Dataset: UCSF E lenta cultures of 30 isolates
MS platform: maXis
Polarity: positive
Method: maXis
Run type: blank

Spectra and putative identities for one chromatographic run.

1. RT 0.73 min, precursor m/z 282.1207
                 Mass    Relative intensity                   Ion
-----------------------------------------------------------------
              84.0806                    15             C5H10N+
              86.0969                     9             C5H12N+
              95.0611                     6             C5H7N2+
             110.0712                     8             C5H8N3+
             116.0704                     6           C5H10NO2+
             119.0389                     5
             120.0811                    16             C8H10N+
             136.0632                    78           C7H8N2O+•
             137.0813                    10            C5H13O4+
             150.0776                   100             C6H8N5+
             168.0812                     5
             182.0836                     8
             220.1084                     5
             282.1227                    26 C11H16N5O4+ precursor
-> The ion is C11H16N5O4+.

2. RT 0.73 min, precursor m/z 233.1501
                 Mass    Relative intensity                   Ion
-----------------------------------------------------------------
              84.0802                     8             C5H10N+
              86.0966                    40             C5H12N+
             110.0720                    12
             116.0707                     6           C5H10NO2+
             120.0828                     6
             130.0872                     6           C6H12NO2+
             132.1025                    69           C6H14NO2+
             136.0765                     8 C8H10NO+ loss of C2H11NO3
             166.0879                     6
             169.1329                    11 C9H17N2O+ loss of CH2O2 + H2O
             187.1450                    52 C9H19N2O2+ loss of CH2O2
             215.1378                    19
             223.0409                     7
             233.1507                   100 C10H21N2O4+ precursor
-> Likely formula C10H20N2O4 ([M+H]+, ion C10H21N2O4+). Class: Carboxylic acids and derivatives.
Ranked candidates for C10H20N2O4 [M+H]+: Threonylleucine, CC(C)CC(NC(=O)C(N)C(C)O)C(=O)O: 6%; Thr-Ile, CCC(C)C(NC(=O)C(N)C(C)O)C(=O)O: 4%; other: 90%

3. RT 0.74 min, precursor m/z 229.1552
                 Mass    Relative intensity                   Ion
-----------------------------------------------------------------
              84.0796                    23
              86.0965                    68             C5H12N+
              87.1019                     7
             110.0704                    14
             116.0701                    20           C5H10NO2+
             129.1013                    23
             136.0775                     6
             147.1131                    11 C6H15N2O2+ loss of C5H6O
             156.0775                     8
             170.0587                     8
             183.1537                     8
             187.1429                     6
             211.1069                     7
             229.1551                   100 C11H21N2O3+ precursor
-> Likely formula C11H20N2O3 ([M+H]+, ion C11H21N2O3+). Class: Carboxylic acids and derivatives.

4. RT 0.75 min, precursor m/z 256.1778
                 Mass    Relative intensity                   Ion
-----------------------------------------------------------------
              84.0811                     7             C5H10N+
              86.0957                    11             C5H12N+
             110.0712                     5             C5H8N3+
             112.0874                     3            C5H10N3+
             124.1113                     4             C8H14N+
             127.0866                     3           C6H11N2O+
             129.1024                     7           C6H13N2O+
             152.1074                     3            C9H14NO+
             169.1323                    11
             197.1293                    29 C10H17N2O2+ loss of CH5N3
             198.1293                     3
             211.1524                     3
             239.1509                     5 C11H19N4O2+ loss of NH3
             256.1789                   100 C11H22N5O2+ precursor
-> Likely formula C11H21N5O2 ([M+H]+, ion C11H22N5O2+). Class: Carboxylic acids and derivatives.
Ranked candidates for C11H21N5O2 [M+H]+: CC(C)C1NC(=O)C(CCCNC(=N)N)NC1=O (in silico): 11%; other: 89%

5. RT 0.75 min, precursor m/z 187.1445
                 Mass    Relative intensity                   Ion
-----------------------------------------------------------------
              84.0813                    56             C5H10N+
              85.0835                    13
              86.0959                   100             C5H12N+
             101.1030                     4
             120.0844                     6
             129.1025                    21 C6H13N2O+ loss of C3H6O
             130.0862                    27 C6H12NO2+ loss of C3H7N
             132.1015                    23 C6H14NO2+ loss of C3H5N
             143.1179                    25 C7H15N2O+ loss of C2H4O
             144.9890                     5
             146.0658                     5
             147.1132                    24 C6H15N2O2+ loss of C3H4
             148.1201                     4
             161.0160                     4
-> The ion is C9H19N2O2+.

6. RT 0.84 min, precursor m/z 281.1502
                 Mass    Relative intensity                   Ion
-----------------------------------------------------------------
              84.0801                    16             C5H10N+
              85.0380                     4
              86.0975                    14             C5H12N+
              91.0540                     8               C7H7+
             110.0711                    12
             116.0718                     8           C5H10NO2+
             119.0501                     9              C8H7O+
             120.0801                    13             C8H10N+
             129.1013                     5
             136.0760                    43            C8H10NO+
             150.0782                   100          C8H10N2O+•
             151.0820                     5
             182.0807                     8 C9H12NO3+ loss of C5H9NO
             235.1447                     4 C13H19N2O2+ loss of CH2O2
-> Tentative composition C14H21N2O4+.
Ranked candidates for C14H20N2O4 [M+H]+: Val-Tyr, CC(C)C(N)C(=O)NC(Cc1ccc(O)cc1)C(=O)O: 8%; Tyrosyl-Valine, CC(C)C(NC(=O)C(N)Cc1ccc(O)cc1)C(=O)O: 3%; other: 89%

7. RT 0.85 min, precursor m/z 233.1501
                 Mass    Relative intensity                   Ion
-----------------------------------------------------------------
              84.0445                    13             C4H6NO+
              84.0805                    20             C5H10N+
              86.0964                    94             C5H12N+
              87.0996                    19
             110.0720                     8
             120.0801                     9             C8H10N+
             129.1044                    12
             130.0849                     7
             132.1019                    77           C6H14NO2+
             136.0744                     8
             169.1372                     9
             187.1450                    51 C9H19N2O2+ loss of CH2O2
             215.1412                    27
             233.1514                   100 C10H21N2O4+ precursor
-> Likely formula C10H20N2O4 ([M+H]+, ion C10H21N2O4+). Class: Carboxylic acids and derivatives.
Ranked candidates for C10H20N2O4 [M+H]+: Threonylleucine, CC(C)CC(NC(=O)C(N)C(C)O)C(=O)O: 6%; Thr-Ile, CCC(C)C(NC(=O)C(N)C(C)O)C(=O)O: 4%; other: 90%

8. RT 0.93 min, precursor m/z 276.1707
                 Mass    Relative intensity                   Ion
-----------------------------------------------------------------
              84.0437                    15             C4H6NO+
              84.0797                    42
              86.0953                    19
              91.0540                    64               C7H7+
             110.0715                    29             C5H8N3+
             116.0731                    24
             120.0805                    40             C8H10N+
             129.1006                    25
             136.0753                    40            C8H10NO+
             156.0764                    15          C6H10N3O2+
             175.0876                    32          C10H11N2O+
             175.1153                    19
             259.1449                    79 C15H19N2O2+ loss of NH3
             276.1699                   100 C15H22N3O2+ precursor
-> The ion is C15H22N3O2+. Class: Carboxylic acids and derivatives.
Ranked candidates for C15H21N3O2 [M+H]+: 3-(4-aminobutyl)-6-benzylpiperazine-2,5-dione, NCCCCC1NC(=O)C(Cc2ccccc2)NC1=O: 41%; other: 59%

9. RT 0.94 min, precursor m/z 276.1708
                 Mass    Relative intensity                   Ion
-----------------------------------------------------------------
              84.0794                    23
              91.0527                    32
             110.0702                    16
             112.0863                    14            C5H10N3+
             116.0708                    21           C5H10NO2+
             120.0804                    59             C8H10N+
             129.1028                    25           C6H13N2O+
             130.0653                    13              C9H8N+
             136.0760                    40            C8H10NO+
             175.0873                    17          C10H11N2O+
             231.1507                    17 C14H19N2O+ loss of CH3NO
             259.1445                    93 C15H19N2O2+ loss of NH3
             260.1548                    14
             276.1718                   100 C15H22N3O2+ precursor
-> The ion is C15H22N3O2+. Class: Carboxylic acids and derivatives.
Ranked candidates for C15H21N3O2 [M+H]+: 3-(4-aminobutyl)-6-benzylpiperazine-2,5-dione, NCCCCC1NC(=O)C(Cc2ccccc2)NC1=O: 41%; other: 59%

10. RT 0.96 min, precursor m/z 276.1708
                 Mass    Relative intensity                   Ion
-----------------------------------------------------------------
              84.0808                    47             C5H10N+
              86.0965                    39             C5H12N+
              91.0542                    35               C7H7+
             110.0714                    14             C5H8N3+
             116.0702                    22           C5H10NO2+
             120.0817                    27             C8H10N+
             129.1034                    13           C6H13N2O+
             130.0664                    12
             136.0759                    29            C8H10NO+
             175.0875                    18          C10H11N2O+
             186.1301                    13
             259.1454                   100 C15H19N2O2+ loss of NH3
             260.1465                    18
             276.1709                    86 C15H22N3O2+ precursor
-> The ion is C15H22N3O2+. Class: Carboxylic acids and derivatives.
Ranked candidates for C15H21N3O2 [M+H]+: 3-(4-aminobutyl)-6-benzylpiperazine-2,5-dione, NCCCCC1NC(=O)C(Cc2ccccc2)NC1=O: 41%; other: 59%

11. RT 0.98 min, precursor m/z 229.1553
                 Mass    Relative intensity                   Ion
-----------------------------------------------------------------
              84.0816                    12             C5H10N+
              85.0406                     4
              86.0965                   100             C5H12N+
             110.0729                     5
             113.1086                     8            C6H13N2+
             116.0698                    29           C5H10NO2+
             129.1033                     8           C6H13N2O+
             141.1023                    12 C7H13N2O+ loss of C4H8O2
             169.0990                     7
             183.1488                     3
             211.1086                    54
             212.1109                     5
             229.1550                    55 C11H21N2O3+ precursor
-> Likely formula C11H20N2O3 ([M+H]+, ion C11H21N2O3+).

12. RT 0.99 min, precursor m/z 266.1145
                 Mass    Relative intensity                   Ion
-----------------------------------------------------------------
              84.0803                    56             C5H10N+
              86.0962                    40             C5H12N+
             116.0711                    12           C5H10NO2+
             120.0817                    22             C8H10N+
             129.1019                    23           C6H13N2O+
             136.0623                    25
             144.0793                    17
             175.1188                    12
             190.0990                    19
             202.0986                    45 C11H12N3O+ loss of CH2O2 + H2O
             220.1089                    35 C11H14N3O2+ loss of CH2O2
             236.1015                    13
             248.1041                    71 C12H14N3O3+ loss of H2O
             266.1157                   100 C12H16N3O4+ precursor
-> Likely formula C12H15N3O4 ([M+H]+, ion C12H16N3O4+).

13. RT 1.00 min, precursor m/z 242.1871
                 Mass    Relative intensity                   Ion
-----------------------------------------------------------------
              84.0807                    10             C5H10N+
              85.0390                     3            C3H5N2O+
              86.0962                    10             C5H12N+
             112.0759                     3            C6H10NO+
             113.0336                     3
             113.1073                     6            C6H13N2+
             129.1026                     7           C6H13N2O+
             141.1020                    10           C7H13N2O+
             152.1434                     5 C10H18N+ loss of C2H6N2O2
             170.1054                     2
             197.1660                     7 C11H21N2O+ loss of CH3NO
             225.1610                    56 C12H21N2O2+ loss of NH3
             226.1629                    10
             242.1873                   100 C12H24N3O2+ precursor
-> The ion is C12H24N3O2+.

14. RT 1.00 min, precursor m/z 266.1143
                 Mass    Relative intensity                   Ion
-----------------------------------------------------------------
              84.0815                    22             C5H10N+
              86.0968                    14             C5H12N+
             110.0719                    23             C5H8N3+
             129.0998                    13
             136.0616                    24           C4H10NO4+
             144.0807                    21            C10H10N+
             156.0767                    14          C6H10N3O2+
             177.0947                    13
             190.1001                    16
             202.0983                    68 C11H12N3O+ loss of CH2O2 + H2O
             203.1034                    12
             220.1090                    41 C11H14N3O2+ loss of CH2O2
             248.1028                    48 C12H14N3O3+ loss of H2O
             266.1136                   100 C12H16N3O4+ precursor
-> Likely formula C12H15N3O4 ([M+H]+, ion C12H16N3O4+).

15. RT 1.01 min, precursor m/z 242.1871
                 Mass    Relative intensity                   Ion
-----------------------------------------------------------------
              84.0808                     7             C5H10N+
              85.0400                     4            C3H5N2O+
              86.0964                     9             C5H12N+
             112.0754                     5            C6H10NO+
             113.0345                     4           C4H5N2O2+
             113.1073                     7            C6H13N2+
             129.1030                     5           C6H13N2O+
             141.1020                    10           C7H13N2O+
             152.1433                     4 C10H18N+ loss of C2H6N2O2
             185.1145                     2
             197.1657                    10 C11H21N2O+ loss of CH3NO
             225.1606                    54 C12H21N2O2+ loss of NH3
             226.1634                     7
             242.1874                   100 C12H24N3O2+ precursor
-> The ion is C12H24N3O2+.

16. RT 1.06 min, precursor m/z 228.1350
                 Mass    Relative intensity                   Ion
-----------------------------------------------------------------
              84.0810                    24             C5H10N+
              85.0396                     8            C3H5N2O+
              86.0966                    87             C5H12N+
             110.0711                    15             C5H8N3+
             113.1072                    10            C6H13N2+
             116.0711                    68           C5H10NO2+
             129.1020                    18 C6H13N2O+ loss of C4H5NO2
             141.1019                    39 C7H13N2O+ loss of C3H5NO2
             142.1054                     9
             156.0776                    21 C6H10N3O2+ loss of C4H8O
             169.0979                    14 C8H13N2O2+ loss of C2H5NO
             211.1088                   100 C10H15N2O3+ loss of NH3
             212.1099                    12
             228.1374                    12 C10H18N3O3+ precursor
-> Likely formula C10H17N3O3 ([M+H]+, ion C10H18N3O3+). Class: Carboxylic acids and derivatives.
Ranked candidates for C10H17N3O3 [M+H]+: CC(C)CC1NC(=O)C(CC(N)=O)NC1=O: 30%; Cordycedipeptide A, CCC(C)C1NC(=O)C(CC(N)=O)NC1=O: 12%; other: 58%

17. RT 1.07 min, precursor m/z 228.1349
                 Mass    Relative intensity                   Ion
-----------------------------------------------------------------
              84.0808                    15             C5H10N+
              85.0391                     7            C3H5N2O+
              86.0964                    78             C5H12N+
             110.0717                     9             C5H8N3+
             113.0340                    12           C4H5N2O2+
             113.1079                    19            C6H13N2+
             116.0704                    45           C5H10NO2+
             129.1026                    18 C6H13N2O+ loss of C4H5NO2
             130.0878                     6
             141.1034                    21 C7H13N2O+ loss of C3H5NO2
             147.1120                     7
             169.0974                    13 C8H13N2O2+ loss of C2H5NO
             211.1085                   100 C10H15N2O3+ loss of NH3
             212.1123                     8
-> Likely formula C10H17N3O3 ([M+H]+, ion C10H18N3O3+). Class: Carboxylic acids and derivatives.
Ranked candidates for C10H17N3O3 [M+H]+: CC(C)CC1NC(=O)C(CC(N)=O)NC1=O: 30%; Cordycedipeptide A, CCC(C)C1NC(=O)C(CC(N)=O)NC1=O: 12%; other: 58%

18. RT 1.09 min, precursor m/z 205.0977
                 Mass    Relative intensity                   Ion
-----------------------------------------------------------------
             118.0655                    16 C8H8N+ loss of C3H5NO2
             132.0811                     7 C9H10N+ loss of C2H3NO2
             142.0656                     3 C10H8N+ loss of CH5NO2
             143.0728                     5
             144.0809                     7 C10H10N+ loss of CH3NO2
             146.0605                    29 C9H8NO+ loss of C2H5NO
             147.0623                     3
             159.0916                     7 C10H11N2+ loss of CH2O2
             188.0713                   100 C11H10NO2+ loss of NH3
             189.0754                    12
             205.0990                     6 C11H13N2O2+ precursor
-> [M+H]+, C11H12N2O2, c1ccc2[nH]cc(CC(N)C(=O)O)c2c1, Tryptophan [level 2] Alternative with the same formula: O=C(O)CNCc1c[nH]c2ccccc12. Compound class: Organoheterocyclic compounds / Indoles and derivatives.

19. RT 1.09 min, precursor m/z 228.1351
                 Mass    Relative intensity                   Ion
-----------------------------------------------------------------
              84.0814                    20             C5H10N+
              86.0961                   100             C5H12N+
             110.0714                    16             C5H8N3+
             113.0342                    15           C4H5N2O2+
             113.1063                    19
             116.0706                    78           C5H10NO2+
             129.1015                    18 C6H13N2O+ loss of C4H5NO2
             141.1030                    31 C7H13N2O+ loss of C3H5NO2
             156.0779                    19 C6H10N3O2+ loss of C4H8O
             169.0962                    16
             173.1278                     9 C8H17N2O2+ loss of C2HNO
             211.1089                    74 C10H15N2O3+ loss of NH3
             212.1117                    16
             228.1372                    14 C10H18N3O3+ precursor
-> Likely formula C10H17N3O3 ([M+H]+, ion C10H18N3O3+). Class: Carboxylic acids and derivatives.
Ranked candidates for C10H17N3O3 [M+H]+: CC(C)CC1NC(=O)C(CC(N)=O)NC1=O: 30%; Cordycedipeptide A, CCC(C)C1NC(=O)C(CC(N)=O)NC1=O: 12%; other: 58%

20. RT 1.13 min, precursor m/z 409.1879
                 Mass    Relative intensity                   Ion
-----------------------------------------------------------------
             118.0657                    11              C8H8N+
             132.0815                     5             C9H10N+
             143.0735                     4
             144.0801                     8            C10H10N+
             146.0612                    24             C9H8NO+
             147.0632                     6
             159.0922                     4           C10H11N2+
             170.0604                     4            C11H8NO+
             188.0713                   100          C11H10NO2+
             189.0753                    10
             205.0981                    51         C11H13N2O2+
             206.1019                     4
-> The ion is C22H25N4O4+. Class: Indoles and derivatives.

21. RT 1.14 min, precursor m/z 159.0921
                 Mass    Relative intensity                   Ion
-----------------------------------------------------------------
              84.0844                     2
             101.0585                     1
             115.0547                     5 C9H7+ loss of CH4N2
             117.0565                    15
             118.0661                     4 C8H8N+ loss of C2H3N
             130.0655                    26 C9H8N+ loss of CH3N
             131.0716                     3
             132.0813                    44 C9H10N+ loss of HCN
             133.0819                     2
             140.0512                     3
             142.0664                    19 C10H8N+ loss of NH3
             146.0615                     2
             157.0770                     2
             159.0917                   100 C10H11N2+ precursor
-> Likely formula C10H10N2 ([M+H]+, ion C10H11N2+).
Ranked candidates for C10H10N2 [M+H]+: 1,2,3,4-tetrahydropyrrolo[2,3-b]indole, c1ccc2c3c([nH]c2c1)NCC3: 29%; 4-(1H-pyridin-4-ylidene)-1H-pyridine, C1=CC(=C2C=CNC=C2)C=CN1: 7%; 3-(aziridin-2-yl)-1H-indole, c1ccc2c(C3CN3)c[nH]c2c1: 5%; 1,2,3,4-tetrahydropyrrolo[3,4-b]indole, c1ccc2c3c([nH]c2c1)CNC3: 5%; 2-(1H-indol-3-yl)ethanimine, N=CCc1c[nH]c2ccccc12: 4%; other: 50%

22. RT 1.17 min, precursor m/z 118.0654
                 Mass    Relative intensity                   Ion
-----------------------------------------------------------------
              81.9469                     1
              90.0438                     1
              91.0544                    17   C7H7+ loss of HCN
             118.0651                   100    C8H8N+ precursor
-> The ion is C8H8N+.

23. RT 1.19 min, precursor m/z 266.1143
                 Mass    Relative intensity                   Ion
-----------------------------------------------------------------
             120.0808                     7             C8H10N+
             136.0633                     6           C7H8N2O+•
             166.0875                    13           C9H12NO2+
             177.0900                     5
             188.0719                     8 C11H10NO2+ loss of CH6N2O2
             190.0973                     6 C10H12N3O+ loss of C2H4O3
             202.0980                    34 C11H12N3O+ loss of CH2O2 + H2O
             203.1014                     5
             205.0968                     5 C11H13N2O2+ loss of CH3NO2
             220.1087                    13 C11H14N3O2+ loss of CH2O2
             236.1020                    12 C11H14N3O3+ loss of CH2O
             248.1033                    57 C12H14N3O3+ loss of H2O
             249.1028                     9
             266.1140                   100 C12H16N3O4+ precursor
-> Likely formula C12H15N3O4 ([M+H]+, ion C12H16N3O4+).

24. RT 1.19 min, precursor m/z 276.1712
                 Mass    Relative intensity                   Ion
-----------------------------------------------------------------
              84.0805                    38             C5H10N+
              86.0976                    20
              91.0535                    31               C7H7+
             112.0819                    12
             115.0843                    11
             116.0718                    34           C5H10NO2+
             119.0505                    21
             120.0806                    64             C8H10N+
             129.1022                    16           C6H13N2O+
             136.0763                    40            C8H10NO+
             175.0884                    27
             186.1284                    19 C13H16N+ loss of C2H6N2O2
             259.1430                    76 C15H19N2O2+ loss of NH3
             276.1706                   100 C15H22N3O2+ precursor
-> The ion is C15H22N3O2+. Class: Carboxylic acids and derivatives.
Ranked candidates for C15H21N3O2 [M+H]+: 3-(4-aminobutyl)-6-benzylpiperazine-2,5-dione, NCCCCC1NC(=O)C(Cc2ccccc2)NC1=O: 21%; CC(C)C1(C)N=C(C(N)Cc2ccc(O)cc2)NC1=O: 6%; other: 73%

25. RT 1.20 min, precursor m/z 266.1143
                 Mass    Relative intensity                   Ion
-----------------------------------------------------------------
              84.0802                     7             C5H10N+
             120.0807                    11             C8H10N+
             136.0619                    10
             166.0864                    16           C9H12NO2+
             188.0737                     5
             190.0977                     6 C10H12N3O+ loss of C2H4O3
             202.0974                    44 C11H12N3O+ loss of CH2O2 + H2O
             203.1012                     5
             220.1116                    13
             221.1287                     5
             236.1038                    15 C11H14N3O3+ loss of CH2O
             248.1044                    60 C12H14N3O3+ loss of H2O
             249.1076                     7
             266.1140                   100 C12H16N3O4+ precursor
-> Likely formula C12H15N3O4 ([M+H]+, ion C12H16N3O4+).

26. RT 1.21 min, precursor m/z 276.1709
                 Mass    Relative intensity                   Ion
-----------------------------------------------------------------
              84.0808                    23             C5H10N+
              86.0960                    24             C5H12N+
              91.0543                    46               C7H7+
             116.0714                    63           C5H10NO2+
             119.0497                    23              C8H7O+
             120.0802                    51             C8H10N+
             129.1011                    21
             136.0759                   100            C8H10NO+
             175.0881                    28
             186.1273                    14 C13H16N+ loss of C2H6N2O2
             214.1284                    12
             231.1478                    13
             259.1450                    80 C15H19N2O2+ loss of NH3
             276.1698                    81 C15H22N3O2+ precursor
-> The ion is C15H22N3O2+. Class: Carboxylic acids and derivatives.
Ranked candidates for C15H21N3O2 [M+H]+: 3-(4-aminobutyl)-6-benzylpiperazine-2,5-dione, NCCCCC1NC(=O)C(Cc2ccccc2)NC1=O: 22%; CC(C)C1(C)N=C(C(N)Cc2ccc(O)cc2)NC1=O: 6%; other: 72%

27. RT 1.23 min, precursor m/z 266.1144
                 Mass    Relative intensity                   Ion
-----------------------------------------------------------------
              86.0968                     7             C5H12N+
              95.0613                     5             C5H7N2+
             120.0810                    13             C8H10N+
             136.0606                     7           C4H10NO4+
             166.0867                    22           C9H12NO2+
             188.0714                     8 C11H10NO2+ loss of CH6N2O2
             190.0986                     8 C10H12N3O+ loss of C2H4O3
             202.0983                    44 C11H12N3O+ loss of CH2O2 + H2O
             205.0984                     6 C11H13N2O2+ loss of CH3NO2
             220.1073                    12 C11H14N3O2+ loss of CH2O2
             236.1049                    13 C11H14N3O3+ loss of CH2O
             248.1033                    53 C12H14N3O3+ loss of H2O
             249.1062                     9
             266.1143                   100 C12H16N3O4+ precursor
-> Likely formula C12H15N3O4 ([M+H]+, ion C12H16N3O4+).

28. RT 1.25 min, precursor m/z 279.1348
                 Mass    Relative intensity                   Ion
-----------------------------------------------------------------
              86.0969                    18             C5H12N+
              87.0564                     7
              91.0533                     9
             116.0708                   100           C5H10NO2+
             119.0494                    13              C8H7O+
             120.0813                    16             C8H10N+
             136.0766                    93            C8H10NO+
             137.0807                     8
             166.0880                    11
             200.0718                    10
             221.0921                    13
             246.0772                    19
             263.1031                     8
             279.1379                    34
-> [M+H]+ of C14H18N2O4. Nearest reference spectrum tyrosyl-proline, C(=O)(C(N)Cc1ccc(O)cc1)N1CCCC1C(=O)O; the fit is partial, so an isomer is as likely. Compound class: Organic acids and derivatives > Carboxylic acids and derivatives.

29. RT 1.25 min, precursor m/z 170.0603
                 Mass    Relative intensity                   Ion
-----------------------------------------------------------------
              84.9597                     5
              98.0663                     3
             109.0633                     8
             111.0803                     6
             111.1036                     3
             115.0544                    24 C9H7+ loss of C2HNO
             116.0501                     5 C8H6N+ loss of C3H2O
             120.0827                     3
             138.0729                     3
             140.0486                     3
             142.0648                    20  C10H8N+ loss of CO
             151.0219                     6
             167.0325                     3
             170.0598                   100  C11H8NO+ precursor
-> Likely formula C11H7NO ([M+H]+, ion C11H8NO+).

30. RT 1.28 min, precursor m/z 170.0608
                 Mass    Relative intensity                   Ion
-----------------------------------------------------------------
              81.0689                     7
              86.0949                     3
              98.0962                     4
             109.0690                     3
             115.0542                    48 C9H7+ loss of C2HNO
             116.0559                     4
             125.0922                     2
             126.0885                     4
             140.0492                     2 C10H6N+ loss of CH2O
             142.0661                    26  C10H8N+ loss of CO
             143.1180                     5
             144.0739                     3
             151.1119                     2
             170.0606                   100  C11H8NO+ precursor
-> Likely formula C11H7NO ([M+H]+, ion C11H8NO+).

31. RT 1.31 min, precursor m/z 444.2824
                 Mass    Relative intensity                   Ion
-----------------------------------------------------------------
              84.0806                    24             C5H10N+
             118.0649                    13              C8H8N+
             129.1038                    15
             144.0823                    12
             146.0594                    15             C9H8NO+
             157.0963                    11
             188.0717                    51          C11H10NO2+
             205.0965                    23
             229.1550                    65         C11H21N2O3+
             244.1280                    20
             316.1882                    16         C14H26N3O5+
             442.2456                    24
             442.2745                    24
             444.2829                   100 C20H38N5O6+ precursor
-> Likely formula C20H37N5O6 ([M+H]+, ion C20H38N5O6+).

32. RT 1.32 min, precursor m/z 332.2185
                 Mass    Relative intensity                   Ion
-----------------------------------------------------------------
              86.0965                   100             C5H12N+
             110.0723                    13             C5H8N3+
             136.0735                    13
             146.0650                    11
             185.1658                    96          C10H21N2O+
             188.0714                    28
             199.1822                    16
             201.1215                    10
             205.0990                    36
             213.1597                    49         C11H21N2O2+
             214.1676                    14
             219.1335                    14          C9H19N2O4+
             227.1755                    14         C12H23N2O2+
             330.2105                    11
-> Likely formula C15H29N3O5 ([M+H]+, ion C15H30N3O5+).

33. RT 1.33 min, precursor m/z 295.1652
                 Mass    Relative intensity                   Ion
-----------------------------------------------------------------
              84.0790                     7
              86.0960                   100             C5H12N+
              87.0978                     7
              97.0281                     7             C5H5O2+
             120.0805                    34             C8H10N+
             136.0759                     7            C8H10NO+
             162.0938                     6
             165.0546                     8             C9H9O3+
             191.1192                    19          C11H15N2O+
             196.0787                     6
             219.1123                     6 C12H15N2O2+ loss of C3H8O2
             223.1063                    10
             265.0235                     6
             293.1553                     6
-> Likely formula C15H22N2O4 ([M+H]+, ion C15H23N2O4+).
Ranked candidates for C15H22N2O4 [M+H]+: H-Leu-Tyr-OH, CC(C)CC(N)C(=O)NC(Cc1ccc(O)cc1)C(=O)O: 14%; Ile-Tyr, CCC(C)C(N)C(=O)NC(Cc1ccc(O)cc1)C(=O)O: 4%; other: 82%
